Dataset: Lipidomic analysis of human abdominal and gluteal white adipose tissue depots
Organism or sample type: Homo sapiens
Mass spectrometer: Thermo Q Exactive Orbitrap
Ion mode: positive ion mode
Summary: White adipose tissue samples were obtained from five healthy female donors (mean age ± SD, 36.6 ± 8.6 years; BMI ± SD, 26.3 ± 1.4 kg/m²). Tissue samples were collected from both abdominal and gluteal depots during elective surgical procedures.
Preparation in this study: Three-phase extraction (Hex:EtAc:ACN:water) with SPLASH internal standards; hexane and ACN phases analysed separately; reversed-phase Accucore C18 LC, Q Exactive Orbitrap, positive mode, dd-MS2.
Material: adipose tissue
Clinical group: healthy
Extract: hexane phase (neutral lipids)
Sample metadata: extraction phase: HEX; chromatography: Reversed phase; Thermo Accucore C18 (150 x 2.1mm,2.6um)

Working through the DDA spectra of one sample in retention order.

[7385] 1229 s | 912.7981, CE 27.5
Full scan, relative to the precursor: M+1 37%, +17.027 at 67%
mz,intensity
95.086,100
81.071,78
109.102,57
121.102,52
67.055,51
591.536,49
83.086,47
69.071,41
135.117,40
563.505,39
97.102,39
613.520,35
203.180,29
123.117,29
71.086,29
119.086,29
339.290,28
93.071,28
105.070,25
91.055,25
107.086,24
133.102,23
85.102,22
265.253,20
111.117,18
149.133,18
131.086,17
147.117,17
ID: C58H106NO6+; most likely C58H102O6 as [M+NH4]+. No structure assigned. Likely class: Glycerolipids.
Annotated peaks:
67.055 C5H7+
69.071 C5H9+
71.086 C5H11+
81.071 C6H9+
83.086 C6H11+
85.102 C6H13+
91.055 C7H7+
93.071 C7H9+
95.086 C7H11+
97.102 C7H13+
105.070 C8H9+
107.086 C8H11+
109.102 C8H13+
111.117 C8H15+
119.086 C9H11+
131.086 C10H11+
133.102 C10H13+
147.117 C11H15+
203.180 C15H23+
265.253 C18H33O+
339.290 C21H39O3+
563.505 C36H67O4+
591.536 C38H71O4+
613.520 C40H69O4+

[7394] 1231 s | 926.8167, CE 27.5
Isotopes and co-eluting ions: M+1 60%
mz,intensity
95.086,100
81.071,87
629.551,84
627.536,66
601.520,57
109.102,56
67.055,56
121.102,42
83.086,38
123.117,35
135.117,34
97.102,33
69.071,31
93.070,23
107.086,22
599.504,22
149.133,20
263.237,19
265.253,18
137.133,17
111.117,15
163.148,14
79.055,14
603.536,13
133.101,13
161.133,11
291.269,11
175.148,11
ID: [M+NH4]+ of TG 56:5, C59H104O6 (rule-based lipid annotation).
Annotated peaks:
67.055 C5H7+
69.071 C5H9+
79.055 C6H7+
81.071 C6H9+
83.086 C6H11+
93.070 C7H9+
95.086 C7H11+
97.102 C7H13+
107.086 C8H11+
109.102 C8H13+
111.117 C8H15+
133.101 C10H13+
161.133 C12H17+
163.148 C12H19+
175.148 C13H19+
263.237 C18H31O+
265.253 C18H33O+
291.269 C20H35O+
599.504 C39H67O4+
601.520 C39H69O4+
603.536 C39H71O4+
627.536 C41H71O4+
629.551 C41H73O4+

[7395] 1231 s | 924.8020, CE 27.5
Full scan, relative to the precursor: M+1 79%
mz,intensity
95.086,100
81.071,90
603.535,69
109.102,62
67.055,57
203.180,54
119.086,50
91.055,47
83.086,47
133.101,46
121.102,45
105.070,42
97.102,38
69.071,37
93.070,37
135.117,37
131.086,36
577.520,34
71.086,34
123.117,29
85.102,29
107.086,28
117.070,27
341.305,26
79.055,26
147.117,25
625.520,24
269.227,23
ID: [M+NH4]+ of TG 56:6, C59H102O6 (rule-based lipid annotation).
Annotated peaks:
67.055 C5H7+
69.071 C5H9+
71.086 C5H11+
79.055 C6H7+
81.071 C6H9+
83.086 C6H11+
85.102 C6H13+
91.055 C7H7+
93.070 C7H9+
95.086 C7H11+
97.102 C7H13+
105.070 C8H9+
107.086 C8H11+
109.102 C8H13+
117.070 C9H9+
119.086 C9H11+
131.086 C10H11+
133.101 C10H13+
147.117 C11H15+
203.180 C15H23+
577.520 C37H69O4+
603.535 C39H71O4+

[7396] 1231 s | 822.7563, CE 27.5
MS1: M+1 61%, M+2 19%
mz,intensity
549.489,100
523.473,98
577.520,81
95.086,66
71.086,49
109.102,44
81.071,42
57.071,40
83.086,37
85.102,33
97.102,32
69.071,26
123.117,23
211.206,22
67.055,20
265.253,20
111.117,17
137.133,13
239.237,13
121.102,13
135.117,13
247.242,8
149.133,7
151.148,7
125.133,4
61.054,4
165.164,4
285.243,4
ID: triacylglycerol; TG 48:1; C51H96O6; [M+NH4]+.
Annotated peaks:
57.071 C4H9+
67.055 C5H7+
69.071 C5H9+
71.086 C5H11+
81.071 C6H9+
83.086 C6H11+
85.102 C6H13+
95.086 C7H11+
97.102 C7H13+
109.102 C8H13+
111.117 C8H15+
125.133 C9H17+
151.148 C11H19+
165.164 C12H21+
211.206 C14H27O+
239.237 C16H31O+
247.242 C18H31+
265.253 C18H33O+
523.473 C33H63O4+
549.489 C35H65O4+
577.520 C37H69O4+

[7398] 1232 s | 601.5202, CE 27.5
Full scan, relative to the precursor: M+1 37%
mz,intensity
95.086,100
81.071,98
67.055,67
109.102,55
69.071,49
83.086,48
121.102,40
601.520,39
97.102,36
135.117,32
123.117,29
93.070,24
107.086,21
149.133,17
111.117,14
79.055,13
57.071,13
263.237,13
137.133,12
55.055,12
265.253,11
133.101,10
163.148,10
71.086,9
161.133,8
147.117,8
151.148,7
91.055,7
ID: Composition C39H69O4+; not identified further.
Annotated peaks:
55.055 C4H7+
57.071 C4H9+
67.055 C5H7+
69.071 C5H9+
71.086 C5H11+
79.055 C6H7+
81.071 C6H9+
83.086 C6H11+
91.055 C7H7+
93.070 C7H9+
95.086 C7H11+
97.102 C7H13+
107.086 C8H11+
109.102 C8H13+
111.117 C8H15+
133.101 C10H13+
147.117 C11H15+
151.148 C11H19+
161.133 C12H17+
163.148 C12H19+
601.520 precursor

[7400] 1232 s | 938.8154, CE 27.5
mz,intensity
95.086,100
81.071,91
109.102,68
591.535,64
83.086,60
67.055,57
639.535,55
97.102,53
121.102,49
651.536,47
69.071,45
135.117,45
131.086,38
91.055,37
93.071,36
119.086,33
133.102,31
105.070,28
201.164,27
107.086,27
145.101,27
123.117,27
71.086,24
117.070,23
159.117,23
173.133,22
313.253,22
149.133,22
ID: Level 3: TG 57:6 | C60H104O6 | [M+NH4]+.
Annotated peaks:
67.055 C5H7+
69.071 C5H9+
71.086 C5H11+
81.071 C6H9+
83.086 C6H11+
91.055 C7H7+
93.071 C7H9+
95.086 C7H11+
97.102 C7H13+
105.070 C8H9+
107.086 C8H11+
109.102 C8H13+
117.070 C9H9+
119.086 C9H11+
131.086 C10H11+
133.102 C10H13+
145.101 C11H13+
159.117 C12H15+
173.133 C13H17+
201.164 C15H21+
591.535 C38H71O4+
651.536 C43H71O4+

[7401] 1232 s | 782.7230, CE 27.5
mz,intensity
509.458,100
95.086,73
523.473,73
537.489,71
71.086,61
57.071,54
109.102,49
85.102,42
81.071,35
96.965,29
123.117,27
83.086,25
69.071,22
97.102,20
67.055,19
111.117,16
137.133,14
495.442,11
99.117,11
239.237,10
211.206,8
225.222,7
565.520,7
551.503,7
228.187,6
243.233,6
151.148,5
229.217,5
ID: Level 3: TG 45:0 | C48H92O6 | [M+NH4]+. Sum composition; the individual chains are not resolved.
Annotated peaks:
57.071 C4H9+
67.055 C5H7+
69.071 C5H9+
71.086 C5H11+
81.071 C6H9+
83.086 C6H11+
85.102 C6H13+
95.086 C7H11+
97.102 C7H13+
99.117 C7H15+
109.102 C8H13+
111.117 C8H15+
151.148 C11H19+
211.206 C14H27O+
225.222 C15H29O+
229.217 C14H29O2+
239.237 C16H31O+
243.233 C15H31O2+
495.442 C31H59O4+
509.458 C32H61O4+
523.473 C33H63O4+
537.489 C34H65O4+

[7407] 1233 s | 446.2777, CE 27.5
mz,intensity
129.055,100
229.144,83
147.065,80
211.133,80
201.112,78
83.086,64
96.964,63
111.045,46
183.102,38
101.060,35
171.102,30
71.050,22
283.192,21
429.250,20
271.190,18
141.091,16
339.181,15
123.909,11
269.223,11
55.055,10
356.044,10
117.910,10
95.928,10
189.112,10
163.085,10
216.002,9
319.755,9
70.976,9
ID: C22H40NO8+; most likely C22H36O8 as [M+NH4]+. No structure assigned.
Ranked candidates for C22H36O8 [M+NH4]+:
O=C1CCCCC(=O)OCCCCOC(=O)CCCCC(=O)OCCCCCCO1 (in silico) (9%)
CC1(C)COC(=O)CCCCC(=O)OCC(C)(C)COC(=O)CCCCC(=O)OC1 (4%)
O=C1CCCCCCC(=O)OCCCCOC(=O)CCCCC(=O)OCCCCO1 (in silico) (3%)
something else (84%)
Annotated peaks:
55.055 C4H7+
71.050 C4H7O+
83.086 C6H11+
101.060 C5H9O2+
111.045 C6H7O2+
129.055 C6H9O3+
141.091 C8H13O2+
147.065 C6H11O4+
171.102 C9H15O3+
183.102 C10H15O3+
189.112 C9H17O4+
201.112 C10H17O4+
211.133 C12H19O3+
229.144 C12H21O4+
283.192 C16H27O4+
429.250 C22H37O8+

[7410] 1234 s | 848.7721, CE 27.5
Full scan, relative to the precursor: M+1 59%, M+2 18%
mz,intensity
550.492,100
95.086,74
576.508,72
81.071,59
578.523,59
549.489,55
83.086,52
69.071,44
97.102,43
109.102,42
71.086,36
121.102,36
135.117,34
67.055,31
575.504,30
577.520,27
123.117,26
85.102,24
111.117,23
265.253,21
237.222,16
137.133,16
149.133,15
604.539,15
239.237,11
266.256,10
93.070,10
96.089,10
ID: [M+NH4]+ of TG 50:2, C53H98O6 (rule-based lipid annotation).
Annotated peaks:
67.055 C5H7+
69.071 C5H9+
71.086 C5H11+
81.071 C6H9+
83.086 C6H11+
85.102 C6H13+
93.070 C7H9+
95.086 C7H11+
97.102 C7H13+
109.102 C8H13+
111.117 C8H15+
237.222 C16H29O+
239.237 C16H31O+
549.489 C35H65O4+
575.504 C37H67O4+
577.520 C37H69O4+

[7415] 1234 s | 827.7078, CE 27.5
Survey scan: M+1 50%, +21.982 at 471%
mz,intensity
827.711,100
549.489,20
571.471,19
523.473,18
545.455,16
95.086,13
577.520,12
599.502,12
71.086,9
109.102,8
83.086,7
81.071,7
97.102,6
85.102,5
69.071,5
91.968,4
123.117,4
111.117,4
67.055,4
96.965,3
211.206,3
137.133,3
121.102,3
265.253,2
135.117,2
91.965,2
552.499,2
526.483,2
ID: C51H96NaO6+; most likely C51H96O6 as [M+Na]+. No structure assigned.
Annotated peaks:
67.055 C5H7+
69.071 C5H9+
71.086 C5H11+
81.071 C6H9+
83.086 C6H11+
85.102 C6H13+
95.086 C7H11+
97.102 C7H13+
109.102 C8H13+
111.117 C8H15+
211.206 C14H27O+
545.455 C33H62NaO4+
571.471 C35H64NaO4+
599.502 C37H68NaO4+
827.711 precursor

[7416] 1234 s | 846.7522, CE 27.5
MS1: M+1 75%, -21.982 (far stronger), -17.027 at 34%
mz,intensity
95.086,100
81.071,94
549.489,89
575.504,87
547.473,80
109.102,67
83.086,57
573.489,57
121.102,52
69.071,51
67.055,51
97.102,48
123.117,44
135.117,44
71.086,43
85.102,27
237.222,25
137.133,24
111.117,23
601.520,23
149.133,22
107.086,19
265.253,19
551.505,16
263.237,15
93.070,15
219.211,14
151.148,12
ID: C53H100NO6+; most likely C53H96O6 as [M+NH4]+. No structure assigned.
Annotated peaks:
67.055 C5H7+
69.071 C5H9+
71.086 C5H11+
81.071 C6H9+
83.086 C6H11+
85.102 C6H13+
93.070 C7H9+
95.086 C7H11+
97.102 C7H13+
107.086 C8H11+
109.102 C8H13+
111.117 C8H15+
151.148 C11H19+
219.211 C16H27+
237.222 C16H29O+
263.237 C18H31O+
265.253 C18H33O+
547.473 C35H63O4+
549.489 C35H65O4+
551.505 C35H67O4+
573.489 C37H65O4+
575.504 C37H67O4+
601.520 C39H69O4+

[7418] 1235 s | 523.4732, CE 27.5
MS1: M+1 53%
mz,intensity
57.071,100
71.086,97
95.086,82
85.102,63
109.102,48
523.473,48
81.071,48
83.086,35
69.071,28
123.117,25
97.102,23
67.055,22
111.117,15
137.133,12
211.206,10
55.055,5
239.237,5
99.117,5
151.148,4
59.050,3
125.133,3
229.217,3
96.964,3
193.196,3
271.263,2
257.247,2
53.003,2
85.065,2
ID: C33H63O4+; most likely C33H64O5 as [M+H-H2O]+. No structure assigned.
Annotated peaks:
55.055 C4H7+
57.071 C4H9+
67.055 C5H7+
69.071 C5H9+
71.086 C5H11+
81.071 C6H9+
83.086 C6H11+
85.102 C6H13+
95.086 C7H11+
97.102 C7H13+
99.117 C7H15+
109.102 C8H13+
111.117 C8H15+
151.148 C11H19+
211.206 C14H27O+
239.237 C16H31O+
523.473 precursor

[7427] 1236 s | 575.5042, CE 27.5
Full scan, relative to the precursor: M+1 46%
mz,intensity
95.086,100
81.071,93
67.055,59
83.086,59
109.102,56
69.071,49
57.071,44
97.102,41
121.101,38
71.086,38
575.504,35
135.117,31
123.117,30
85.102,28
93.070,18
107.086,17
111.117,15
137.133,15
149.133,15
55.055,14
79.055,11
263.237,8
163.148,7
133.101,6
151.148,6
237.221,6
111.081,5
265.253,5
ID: Composition C37H67O4+; not identified further. Likely class: Glycerolipids.
Annotated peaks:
55.055 C4H7+
57.071 C4H9+
67.055 C5H7+
69.071 C5H9+
71.086 C5H11+
79.055 C6H7+
81.071 C6H9+
83.086 C6H11+
85.102 C6H13+
93.070 C7H9+
95.086 C7H11+
97.102 C7H13+
107.086 C8H11+
109.102 C8H13+
111.081 C7H11O+
111.117 C8H15+
133.101 C10H13+
151.148 C11H19+
163.148 C12H19+
237.221 C16H29O+
575.504 precursor

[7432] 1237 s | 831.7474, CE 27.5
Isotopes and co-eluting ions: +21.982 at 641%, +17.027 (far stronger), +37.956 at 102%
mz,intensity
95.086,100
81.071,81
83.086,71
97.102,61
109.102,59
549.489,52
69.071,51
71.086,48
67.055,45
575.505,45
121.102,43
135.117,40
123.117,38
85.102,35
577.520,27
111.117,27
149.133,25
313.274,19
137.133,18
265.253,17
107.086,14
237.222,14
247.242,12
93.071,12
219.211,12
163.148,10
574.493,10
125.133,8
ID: Best ion formula, uncertain: C53H99O6+.
Annotated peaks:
67.055 C5H7+
69.071 C5H9+
71.086 C5H11+
81.071 C6H9+
83.086 C6H11+
85.102 C6H13+
93.071 C7H9+
95.086 C7H11+
97.102 C7H13+
107.086 C8H11+
109.102 C8H13+
111.117 C8H15+
125.133 C9H17+
163.148 C12H19+
219.211 C16H27+
237.222 C16H29O+
247.242 C18H31+
265.253 C18H33O+
549.489 C35H65O4+
575.505 C37H67O4+
577.520 C37H69O4+

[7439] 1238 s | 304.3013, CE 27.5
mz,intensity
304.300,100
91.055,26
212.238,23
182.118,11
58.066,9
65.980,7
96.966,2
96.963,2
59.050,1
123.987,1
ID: [M]+ of C21H38N: Benzododecinium, CCCCCCCCCCCC[N+](C)(C)Cc1ccccc1, or an isomer much like it.
Ranked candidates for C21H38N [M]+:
Benzododecinium, CCCCCCCCCCCC[N+](C)(C)Cc1ccccc1 (97%)
something else (3%)
Annotated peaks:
58.066 C3H8N+
91.055 C7H7+
212.238 C14H30N+
304.300 precursor

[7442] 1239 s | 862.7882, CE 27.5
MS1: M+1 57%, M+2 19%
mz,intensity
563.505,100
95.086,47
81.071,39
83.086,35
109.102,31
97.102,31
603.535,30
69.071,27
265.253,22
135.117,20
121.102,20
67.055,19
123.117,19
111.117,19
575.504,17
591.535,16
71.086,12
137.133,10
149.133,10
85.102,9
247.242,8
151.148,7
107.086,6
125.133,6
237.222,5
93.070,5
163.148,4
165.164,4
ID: [M+NH4]+ of TG 51:2, C54H100O6 (rule-based lipid annotation).
Annotated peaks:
67.055 C5H7+
69.071 C5H9+
71.086 C5H11+
81.071 C6H9+
83.086 C6H11+
85.102 C6H13+
93.070 C7H9+
95.086 C7H11+
97.102 C7H13+
107.086 C8H11+
109.102 C8H13+
111.117 C8H15+
125.133 C9H17+
151.148 C11H19+
237.222 C16H29O+
247.242 C18H31+
265.253 C18H33O+
563.505 C36H67O4+
575.504 C37H67O4+
591.535 C38H71O4+
603.535 C39H71O4+

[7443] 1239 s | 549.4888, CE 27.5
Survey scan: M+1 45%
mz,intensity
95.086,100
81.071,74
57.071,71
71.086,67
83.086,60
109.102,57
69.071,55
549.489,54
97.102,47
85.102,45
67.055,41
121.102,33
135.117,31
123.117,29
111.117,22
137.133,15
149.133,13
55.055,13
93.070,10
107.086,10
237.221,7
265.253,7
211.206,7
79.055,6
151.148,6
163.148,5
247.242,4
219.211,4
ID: C35H65O4+; most likely C35H66O5 as [M+H-H2O]+. No structure assigned.
Annotated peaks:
55.055 C4H7+
57.071 C4H9+
67.055 C5H7+
69.071 C5H9+
71.086 C5H11+
79.055 C6H7+
81.071 C6H9+
83.086 C6H11+
85.102 C6H13+
93.070 C7H9+
95.086 C7H11+
97.102 C7H13+
107.086 C8H11+
109.102 C8H13+
111.117 C8H15+
151.148 C11H19+
163.148 C12H19+
211.206 C14H27O+
219.211 C16H27+
237.221 C16H29O+
247.242 C18H31+
265.253 C18H33O+
549.489 precursor

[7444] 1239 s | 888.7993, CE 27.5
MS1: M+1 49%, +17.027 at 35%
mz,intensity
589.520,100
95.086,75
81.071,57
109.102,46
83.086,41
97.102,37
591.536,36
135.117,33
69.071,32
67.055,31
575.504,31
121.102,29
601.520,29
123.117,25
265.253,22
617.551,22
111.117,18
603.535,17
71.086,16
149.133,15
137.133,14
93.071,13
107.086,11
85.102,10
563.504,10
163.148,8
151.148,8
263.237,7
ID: Lipid: TG 53:3 (C56H102O6, [M+NH4]+).
Annotated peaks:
67.055 C5H7+
69.071 C5H9+
71.086 C5H11+
81.071 C6H9+
83.086 C6H11+
85.102 C6H13+
93.071 C7H9+
95.086 C7H11+
97.102 C7H13+
107.086 C8H11+
109.102 C8H13+
111.117 C8H15+
151.148 C11H19+
163.148 C12H19+
263.237 C18H31O+
265.253 C18H33O+
575.504 C37H67O4+
589.520 C38H69O4+
591.536 C38H71O4+
601.520 C39H69O4+
603.535 C39H71O4+
617.551 C40H73O4+

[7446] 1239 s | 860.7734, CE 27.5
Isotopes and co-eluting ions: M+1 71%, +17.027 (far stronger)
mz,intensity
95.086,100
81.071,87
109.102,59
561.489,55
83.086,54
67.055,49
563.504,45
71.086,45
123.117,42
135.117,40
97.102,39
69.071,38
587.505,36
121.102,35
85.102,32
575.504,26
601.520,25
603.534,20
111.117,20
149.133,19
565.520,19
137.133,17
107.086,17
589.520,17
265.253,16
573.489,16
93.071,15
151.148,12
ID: Level 3: TG 51:3 | C54H98O6 | [M+NH4]+.
Annotated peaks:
67.055 C5H7+
69.071 C5H9+
71.086 C5H11+
81.071 C6H9+
83.086 C6H11+
85.102 C6H13+
93.071 C7H9+
95.086 C7H11+
97.102 C7H13+
107.086 C8H11+
109.102 C8H13+
111.117 C8H15+
151.148 C11H19+
265.253 C18H33O+
561.489 C36H65O4+
563.504 C36H67O4+
565.520 C36H69O4+
573.489 C37H65O4+
575.504 C37H67O4+
587.505 C38H67O4+
589.520 C38H69O4+
601.520 C39H69O4+

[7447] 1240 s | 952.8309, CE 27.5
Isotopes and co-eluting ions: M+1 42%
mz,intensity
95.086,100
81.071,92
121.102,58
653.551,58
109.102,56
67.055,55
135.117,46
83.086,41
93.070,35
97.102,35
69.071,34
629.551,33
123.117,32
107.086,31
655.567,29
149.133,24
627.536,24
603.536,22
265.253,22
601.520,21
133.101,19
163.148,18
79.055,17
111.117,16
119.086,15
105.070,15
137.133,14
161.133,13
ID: Level 3: TG 58:6 | C61H106O6 | [M+NH4]+. Sum composition; the individual chains are not resolved.
Annotated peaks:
67.055 C5H7+
69.071 C5H9+
79.055 C6H7+
81.071 C6H9+
83.086 C6H11+
93.070 C7H9+
95.086 C7H11+
97.102 C7H13+
105.070 C8H9+
107.086 C8H11+
109.102 C8H13+
111.117 C8H15+
119.086 C9H11+
133.101 C10H13+
161.133 C12H17+
163.148 C12H19+
265.253 C18H33O+
601.520 C39H69O4+
603.536 C39H71O4+
627.536 C41H71O4+
629.551 C41H73O4+
655.567 C43H75O4+

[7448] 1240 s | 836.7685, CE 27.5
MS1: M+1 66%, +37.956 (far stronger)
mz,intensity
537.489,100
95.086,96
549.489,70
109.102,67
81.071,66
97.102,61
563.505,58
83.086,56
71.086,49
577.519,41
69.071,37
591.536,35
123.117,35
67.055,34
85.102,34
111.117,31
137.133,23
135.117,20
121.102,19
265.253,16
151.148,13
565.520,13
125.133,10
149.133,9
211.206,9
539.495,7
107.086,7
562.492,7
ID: [M+NH4]+ of TG 49:1, C52H98O6 (rule-based lipid annotation).
Annotated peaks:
67.055 C5H7+
69.071 C5H9+
71.086 C5H11+
81.071 C6H9+
83.086 C6H11+
85.102 C6H13+
95.086 C7H11+
97.102 C7H13+
107.086 C8H11+
109.102 C8H13+
111.117 C8H15+
125.133 C9H17+
151.148 C11H19+
211.206 C14H27O+
537.489 C34H65O4+
549.489 C35H65O4+
563.505 C36H67O4+
565.520 C36H69O4+
591.536 C38H71O4+

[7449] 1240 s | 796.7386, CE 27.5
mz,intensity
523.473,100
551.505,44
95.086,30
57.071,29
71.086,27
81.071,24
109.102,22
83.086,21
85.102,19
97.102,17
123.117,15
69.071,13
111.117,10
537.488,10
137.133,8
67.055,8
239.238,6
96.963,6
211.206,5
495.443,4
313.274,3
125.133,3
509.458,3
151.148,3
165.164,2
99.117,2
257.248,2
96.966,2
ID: Level 3: TG 46:0 | C49H94O6 | [M+NH4]+.
Annotated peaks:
57.071 C4H9+
67.055 C5H7+
69.071 C5H9+
71.086 C5H11+
81.071 C6H9+
83.086 C6H11+
85.102 C6H13+
95.086 C7H11+
97.102 C7H13+
109.102 C8H13+
111.117 C8H15+
211.206 C14H27O+
239.238 C16H31O+
523.473 C33H63O4+
551.505 C35H67O4+
